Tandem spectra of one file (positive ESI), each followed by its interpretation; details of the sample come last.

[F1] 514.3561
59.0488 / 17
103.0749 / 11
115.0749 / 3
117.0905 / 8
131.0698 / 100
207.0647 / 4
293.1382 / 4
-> Likely formula C24H48O10 ([M+NH4]+, ion C24H52NO10+). (p = 0.97). RT 12.7 min.
Chance of each structure for C24H48O10 [M+NH4]+: CC(O)COC(C)COC(C)COC(C)COC(C)COC(C)COC(C)COC(C)C(=O)O (in silico), p=16% | CC(O)COC(C)COC(C)COC(C)C(=O)OC(C)COC(C)COC(C)COC(C)CO, p=8% | CC(O)COC(C)COC(C)COC(C)COC(C)COC(C)COC(C)COCCC(=O)O, p=4% | not listed, p=72%
Peak assignments: 207.0647 C11H11O4+ | 131.0698 C6H11O3+ | 117.0905 C6H13O2+ | 103.0749 C5H11O2+ | 59.0488 C3H7O+

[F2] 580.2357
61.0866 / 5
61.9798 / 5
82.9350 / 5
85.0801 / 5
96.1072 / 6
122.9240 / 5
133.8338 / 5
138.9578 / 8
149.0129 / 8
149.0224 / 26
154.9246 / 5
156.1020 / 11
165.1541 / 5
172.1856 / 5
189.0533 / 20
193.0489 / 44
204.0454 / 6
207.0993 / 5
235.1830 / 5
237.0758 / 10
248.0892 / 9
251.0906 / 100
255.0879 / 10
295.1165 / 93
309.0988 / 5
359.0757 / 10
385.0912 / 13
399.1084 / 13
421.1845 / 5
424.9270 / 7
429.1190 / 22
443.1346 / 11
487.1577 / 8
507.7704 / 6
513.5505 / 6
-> Likely formula C28H34O12 ([M+NH4]+, ion C28H38NO12+). (p = 0.92). RT 13.4 min.
Peak assignments: 487.1577 C25H27O10+ (C3H11NO2 lost) | 421.1845 C22H29O8+ | 359.0757 C18H15O8+ | 295.1165 C15H19O6+ | 255.0879 C15H13NO3+• | 251.0906 C13H15O5+ | 237.0758 C12H13O5+ | 193.0489 C10H9O4+ | 189.0533 C11H9O3+ | 156.1020 C8H14NO2+ | 149.0224 C8H5O3+

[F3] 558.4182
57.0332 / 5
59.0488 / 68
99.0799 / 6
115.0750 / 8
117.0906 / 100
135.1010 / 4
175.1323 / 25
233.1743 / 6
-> [M+NH4]+ of C27H56O10: PPG (9), CC(O)COC(C)COC(C)COC(C)COC(C)COC(C)COC(C)COC(C)COC(C)CO. Likely class: Organooxygen compounds. (p = 0.95). RT 13.8 min.
Chance of each structure for C27H56O10 [M+NH4]+: PPG (9), CC(O)COC(C)COC(C)COC(C)COC(C)COC(C)COC(C)COC(C)COC(C)CO, p=95% | not listed, p=5%
Peak assignments: 233.1743 C12H25O4+ | 175.1323 C9H19O3+ | 117.0906 C6H13O2+ | 115.0750 C6H11O2+ | 99.0799 C6H11O+ | 59.0488 C3H7O+ | 57.0332 C3H5O+

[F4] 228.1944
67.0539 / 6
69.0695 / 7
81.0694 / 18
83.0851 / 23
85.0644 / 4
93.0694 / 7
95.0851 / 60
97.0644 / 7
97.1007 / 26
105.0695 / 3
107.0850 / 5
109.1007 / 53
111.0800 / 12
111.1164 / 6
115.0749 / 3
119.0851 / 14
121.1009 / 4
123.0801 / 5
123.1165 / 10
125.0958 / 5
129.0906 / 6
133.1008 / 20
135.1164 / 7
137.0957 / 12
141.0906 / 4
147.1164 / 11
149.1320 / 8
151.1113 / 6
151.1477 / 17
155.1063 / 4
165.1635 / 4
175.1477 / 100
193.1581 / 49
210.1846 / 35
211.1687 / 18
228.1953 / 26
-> Ion formula C13H26NO2+; adduct and structure open. Likely class: Fatty Acyls. (p = 1.00). RT 12.5 min.
Peak assignments: 228.1953 precursor | 211.1687 C13H23O2+ (NH3 lost) | 210.1846 C13H24NO+ (H2O lost) | 193.1581 C13H21O+ (H2O + NH3 lost) | 175.1477 C13H19+ (2 H2O + NH3 lost) | 165.1635 C12H21+ (CH5NO2 lost) | 155.1063 C9H15O2+ (C4H11N lost) | 151.1477 C11H19+ (C2H7NO2 lost) | 151.1113 C10H15O+ (C3H11NO lost) | 149.1320 C11H17+ (C2H9NO2 lost) | 147.1164 C11H15+ (C2H11NO2 lost) | 141.0906 C8H13O2+ (C5H13N lost) | 135.1164 C10H15+ (C3H11NO2 lost) | 133.1008 C10H13+ (C3H13NO2 lost) | 129.0906 C7H13O2+ (C6H13N lost) | 125.0958 C8H13O+ | 123.1165 C9H15+ | 123.0801 C8H11O+ | 121.1009 C9H13+ | 119.0851 C9H11+ | 111.1164 C8H15+ | 111.0800 C7H11O+ | 109.1007 C8H13+ | 107.0850 C8H11+ | 97.1007 C7H13+ | 97.0644 C6H9O+ | 95.0851 C7H11+ | 93.0694 C7H9+ | 83.0851 C6H11+ | 81.0694 C6H9+ | 69.0695 C5H9+ | 67.0539 C5H7+

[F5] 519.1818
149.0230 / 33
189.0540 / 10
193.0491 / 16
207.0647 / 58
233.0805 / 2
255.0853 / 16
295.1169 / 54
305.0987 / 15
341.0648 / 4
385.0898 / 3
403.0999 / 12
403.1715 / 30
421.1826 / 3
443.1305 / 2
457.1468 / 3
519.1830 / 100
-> Ion formula C24H32NaO11+; adduct and structure open. This ion alone may not settle the call. (p = 0.91). RT 13.7 min.
Peak assignments: 519.1830 precursor | 403.1715 C20H28NaO7+ | 403.0999 C18H20NaO9+ | 385.0898 C18H18NaO8+ | 305.0987 C14H18NaO6+ | 295.1169 C15H19O6+ | 255.0853 C12H15O6+ | 207.0647 C11H11O4+ | 193.0491 C10H9O4+ | 189.0540 C11H9O3+ | 149.0230 C8H5O3+

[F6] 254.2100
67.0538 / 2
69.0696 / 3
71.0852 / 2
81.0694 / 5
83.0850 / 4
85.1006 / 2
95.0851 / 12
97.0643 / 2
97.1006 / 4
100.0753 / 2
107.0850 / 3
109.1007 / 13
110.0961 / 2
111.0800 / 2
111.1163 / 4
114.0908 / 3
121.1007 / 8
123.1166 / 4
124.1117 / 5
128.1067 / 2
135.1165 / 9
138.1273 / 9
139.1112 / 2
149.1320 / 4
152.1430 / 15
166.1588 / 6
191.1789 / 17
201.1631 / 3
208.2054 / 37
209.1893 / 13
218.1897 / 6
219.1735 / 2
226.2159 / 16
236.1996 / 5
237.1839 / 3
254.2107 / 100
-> Ion formula C15H28NO2+; adduct and structure open. (p = 0.99). RT 13.8 min.
Peak assignments: 254.2107 precursor | 237.1839 C15H25O2+ (NH3 lost) | 236.1996 C15H26NO+ (H2O lost) | 226.2159 C14H28NO+ (CO lost) | 219.1735 C15H23O+ (H2O + NH3 lost) | 218.1897 C15H24N+ (2 H2O lost) | 209.1893 C14H25O+ (CH3NO lost) | 208.2054 C14H26N+ (CH2O2 lost) | 201.1631 C15H21+ (2 H2O + NH3 lost) | 191.1789 C14H23+ (CH5NO2 lost) | 166.1588 C11H20N+ (C4H8O2 lost) | 152.1430 C10H18N+ | 149.1320 C11H17+ | 139.1112 C9H15O+ | 138.1273 C9H16N+ | 135.1165 C10H15+ | 128.1067 C7H14NO+ | 124.1117 C8H14N+ | 123.1166 C9H15+ | 121.1007 C9H13+ | 114.0908 C6H12NO+ | 111.1163 C8H15+ | 111.0800 C7H11O+ | 110.0961 C7H12N+ | 109.1007 C8H13+ | 107.0850 C8H11+ | 100.0753 C5H10NO+ | 97.1006 C7H13+ | 97.0643 C6H9O+ | 95.0851 C7H11+ | 85.1006 C6H13+ | 83.0850 C6H11+ | 81.0694 C6H9+ | 71.0852 C5H11+ | 69.0696 C5H9+ | 67.0538 C5H7+

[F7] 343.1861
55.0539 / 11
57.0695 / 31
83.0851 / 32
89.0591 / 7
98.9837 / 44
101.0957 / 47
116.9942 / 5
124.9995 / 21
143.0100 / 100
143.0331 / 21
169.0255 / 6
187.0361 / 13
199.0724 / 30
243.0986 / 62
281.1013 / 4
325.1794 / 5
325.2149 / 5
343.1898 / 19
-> Likely formula C14H31O7P ([M+H]+, ion C14H32O7P+). Likely class: Organic phosphoric acids and derivatives. (p = 0.96). RT 12.6 min.
Chance of each structure for C14H31O7P [M+H]+: bis(2-butoxyethyl) 2-hydroxyethyl phosphate, CCCCOCCOP(=O)(OCCO)OCCOCCCC, p=30% | CCCCOCCOCCOP(=O)(O)OCCOCCCC (in silico), p=11% | not listed, p=59%
Peak assignments: 343.1898 precursor | 243.0986 C8H20O6P+ | 199.0724 C6H16O5P+ | 187.0361 C4H12O6P+ | 169.0255 C4H10O5P+ | 143.0331 C6H7O4+ | 143.0100 C2H8O5P+ | 124.9995 C2H6O4P+ | 101.0957 C6H13O+ | 98.9837 H4O4P+ | 89.0591 C4H9O2+ | 83.0851 C6H11+ | 57.0695 C4H9+ | 55.0539 C4H7+

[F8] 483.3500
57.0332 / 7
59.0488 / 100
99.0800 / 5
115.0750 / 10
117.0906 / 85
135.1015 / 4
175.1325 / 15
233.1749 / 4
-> [M+H]+, C24H50O9, CC(O)COC(C)COC(C)COC(C)COC(C)COC(C)COC(C)COC(C)CO, PPG (8) [level 2] A positional isomer or stereoisomer could give the same spectrum. Class: Organooxygen compounds. RT 12.6 min.
Peak assignments: 233.1749 C12H25O4+ | 175.1325 C9H19O3+ | 117.0906 C6H13O2+ | 115.0750 C6H11O2+ | 99.0800 C6H11O+ | 59.0488 C3H7O+ | 57.0332 C3H5O+

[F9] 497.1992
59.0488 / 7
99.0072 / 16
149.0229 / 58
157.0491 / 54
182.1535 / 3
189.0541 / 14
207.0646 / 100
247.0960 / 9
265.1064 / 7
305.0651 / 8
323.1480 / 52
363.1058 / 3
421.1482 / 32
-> Ion formula C24H33O11+; adduct and structure open. (p = 0.93). RT 13.7 min.
Peak assignments: 421.1482 C21H25O9+ (C3H8O2 lost) | 323.1480 C17H23O6+ | 305.0651 C15H13O7+ | 265.1064 C14H17O5+ | 247.0960 C14H15O4+ | 207.0646 C11H11O4+ | 189.0541 C11H9O3+ | 157.0491 C7H9O4+ | 149.0229 C8H5O3+ | 99.0072 C4H3O3+ | 59.0488 C3H7O+

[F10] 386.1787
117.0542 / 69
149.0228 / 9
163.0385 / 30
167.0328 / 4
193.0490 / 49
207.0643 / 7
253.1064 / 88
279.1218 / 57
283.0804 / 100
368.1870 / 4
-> Likely formula C18H24O8 ([M+NH4]+, ion C18H28NO8+). (p = 0.97). RT 12.6 min.
Peak assignments: 283.0804 C13H15O7+ | 279.1218 C15H19O5+ | 253.1064 C13H17O5+ | 207.0643 C11H11O4+ | 193.0490 C10H9O4+ | 167.0328 C8H7O4+ | 163.0385 C9H7O3+ | 149.0228 C8H5O3+ | 117.0542 C5H9O3+

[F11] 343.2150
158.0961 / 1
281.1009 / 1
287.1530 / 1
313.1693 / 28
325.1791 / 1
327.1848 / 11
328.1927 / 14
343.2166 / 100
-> Ion formula C24H27N2+; adduct and structure open. (p = 1.00). RT 13.8 min.
Peak assignments: 343.2166 precursor | 328.1927 C23H24N2+• | 327.1848 C23H23N2+ (CH4 lost) | 313.1693 C22H21N2+ (C2H6 lost)

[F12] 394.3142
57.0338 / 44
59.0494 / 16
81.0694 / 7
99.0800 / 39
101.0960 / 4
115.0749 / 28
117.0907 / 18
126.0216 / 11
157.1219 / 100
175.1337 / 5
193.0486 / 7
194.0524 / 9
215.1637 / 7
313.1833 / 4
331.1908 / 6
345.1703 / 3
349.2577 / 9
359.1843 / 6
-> Likely formula C20H40O6 ([M+NH4]+, ion C20H44NO6+). Likely class: Organooxygen compounds. (p = 0.93). RT 13.1 min.
Chance of each structure for C20H40O6 [M+NH4]+: C=CCOCC(C)OCC(C)OCC(C)OCC(C)OCC(C)OCC (in silico), p=8% | C=CCOC(C)COC(C)COC(C)COC(C)COC(C)COCC (in silico), p=4% | not listed, p=88%
Peak assignments: 349.2577 C18H37O6+ (C2H7N lost) | 215.1637 C12H23O3+ | 157.1219 C9H17O2+ | 117.0907 C6H13O2+ | 115.0749 C6H11O2+ | 101.0960 C6H13O+ | 99.0800 C6H11O+ | 81.0694 C6H9+ | 59.0494 C3H7O+ | 57.0338 C3H5O+

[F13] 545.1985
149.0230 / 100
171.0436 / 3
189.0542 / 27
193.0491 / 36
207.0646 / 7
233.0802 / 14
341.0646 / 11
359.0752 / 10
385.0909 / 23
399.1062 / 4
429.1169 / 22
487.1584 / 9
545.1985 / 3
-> Ion formula C28H33O11+; adduct and structure open. (p = 0.97). RT 13.4 min.
Peak assignments: 545.1985 precursor | 487.1584 C25H27O10+ (C3H6O lost) | 429.1169 C22H21O9+ | 385.0909 C20H17O8+ | 359.0752 C18H15O8+ | 341.0646 C18H13O7+ | 233.0802 C13H13O4+ | 207.0646 C11H11O4+ | 193.0491 C10H9O4+ | 189.0542 C11H9O3+ | 149.0230 C8H5O3+

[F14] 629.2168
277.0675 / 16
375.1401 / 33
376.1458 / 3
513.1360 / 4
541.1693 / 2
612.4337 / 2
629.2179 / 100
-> Likely formula C30H38O13 ([M+Na]+, ion C30H38NaO13+). (p = 0.97). RT 13.4 min.
Peak assignments: 629.2179 precursor | 541.1693 C28H29O11+ (C2H9NaO2 lost) | 513.1360 C24H26NaO11+ | 375.1401 C18H24NaO7+ | 277.0675 C12H14NaO6+

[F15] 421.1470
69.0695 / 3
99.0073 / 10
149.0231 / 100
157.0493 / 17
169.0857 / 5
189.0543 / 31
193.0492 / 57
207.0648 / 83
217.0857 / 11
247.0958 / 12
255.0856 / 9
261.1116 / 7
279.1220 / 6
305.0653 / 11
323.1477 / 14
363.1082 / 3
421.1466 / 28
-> Ion formula C21H25O9+; adduct and structure open. (p = 0.95). RT 13.8 min.
Peak assignments: 421.1466 precursor | 323.1477 C17H23O6+ (C4H2O3 lost) | 305.0653 C15H13O7+ | 279.1220 C15H19O5+ | 261.1116 C15H17O4+ | 255.0856 C12H15O6+ | 247.0958 C14H15O4+ | 217.0857 C13H13O3+ | 207.0648 C11H11O4+ | 193.0492 C10H9O4+ | 189.0543 C11H9O3+ | 169.0857 C9H13O3+ | 157.0493 C7H9O4+ | 149.0231 C8H5O3+ | 99.0073 C4H3O3+

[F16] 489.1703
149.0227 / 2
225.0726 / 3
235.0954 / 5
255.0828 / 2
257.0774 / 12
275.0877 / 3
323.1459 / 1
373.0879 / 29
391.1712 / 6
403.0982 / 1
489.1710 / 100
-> Likely formula C23H30O10 ([M+Na]+, ion C23H30NaO10+). (p = 0.96). RT 13.5 min.
Peak assignments: 489.1710 precursor | 391.1712 C19H28NaO7+ (C4H2O3 lost) | 373.0879 C17H18NaO8+ | 323.1459 C15H24NaO6+ | 275.0877 C13H16NaO5+ | 257.0774 C13H14NaO4+ | 255.0828 C10H16NaO6+ | 235.0954 C13H15O4+ | 225.0726 C9H14NaO5+ | 149.0227 C8H5O3+

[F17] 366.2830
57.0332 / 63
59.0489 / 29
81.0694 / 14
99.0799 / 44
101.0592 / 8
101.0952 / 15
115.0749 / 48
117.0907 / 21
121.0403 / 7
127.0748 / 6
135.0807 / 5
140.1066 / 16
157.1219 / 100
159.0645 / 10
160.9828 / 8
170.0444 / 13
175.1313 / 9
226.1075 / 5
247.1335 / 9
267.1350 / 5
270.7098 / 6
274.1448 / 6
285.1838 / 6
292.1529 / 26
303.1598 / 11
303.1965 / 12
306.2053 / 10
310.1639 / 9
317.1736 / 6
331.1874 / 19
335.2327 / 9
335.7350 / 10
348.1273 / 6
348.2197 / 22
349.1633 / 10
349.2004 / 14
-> Likely formula C18H36O6 ([M+NH4]+, ion C18H40NO6+). (p = 0.96). RT 12.9 min.
Chance of each structure for C18H36O6 [M+NH4]+: C=CCOCC(C)OCC(C)OCC(C)OCC(C)OCC(C)O, p=31% | C=CCOC(C)COC(C)COC(C)COC(C)COC(C)CO, p=15% | not listed, p=54%
Peak assignments: 175.1313 C9H19O3+ | 159.0645 C7H11O4+ | 157.1219 C9H17O2+ | 135.0807 C9H11O+ | 127.0748 C7H11O2+ | 117.0907 C6H13O2+ | 115.0749 C6H11O2+ | 101.0952 C6H13O+ | 101.0592 C5H9O2+ | 99.0799 C6H11O+ | 81.0694 C6H9+ | 59.0489 C3H7O+ | 57.0332 C3H5O+

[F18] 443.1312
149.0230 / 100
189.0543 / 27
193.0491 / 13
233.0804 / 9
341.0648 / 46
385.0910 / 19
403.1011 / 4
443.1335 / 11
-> Best ion formula, uncertain: C23H23O9+. (p = 0.90). RT 13.4 min.
Peak assignments: 443.1335 precursor | 385.0910 C20H17O8+ (C3H6O lost) | 341.0648 C18H13O7+ | 233.0804 C13H13O4+ | 193.0491 C10H9O4+ | 189.0543 C11H9O3+ | 149.0230 C8H5O3+

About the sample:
Source given for the study: environmental samples
MS platform: LTQ Orbitrap Elite
Extract: solid phase extraction, PPL 200 mg
Material: bulk seawater dissolved organic matter
Data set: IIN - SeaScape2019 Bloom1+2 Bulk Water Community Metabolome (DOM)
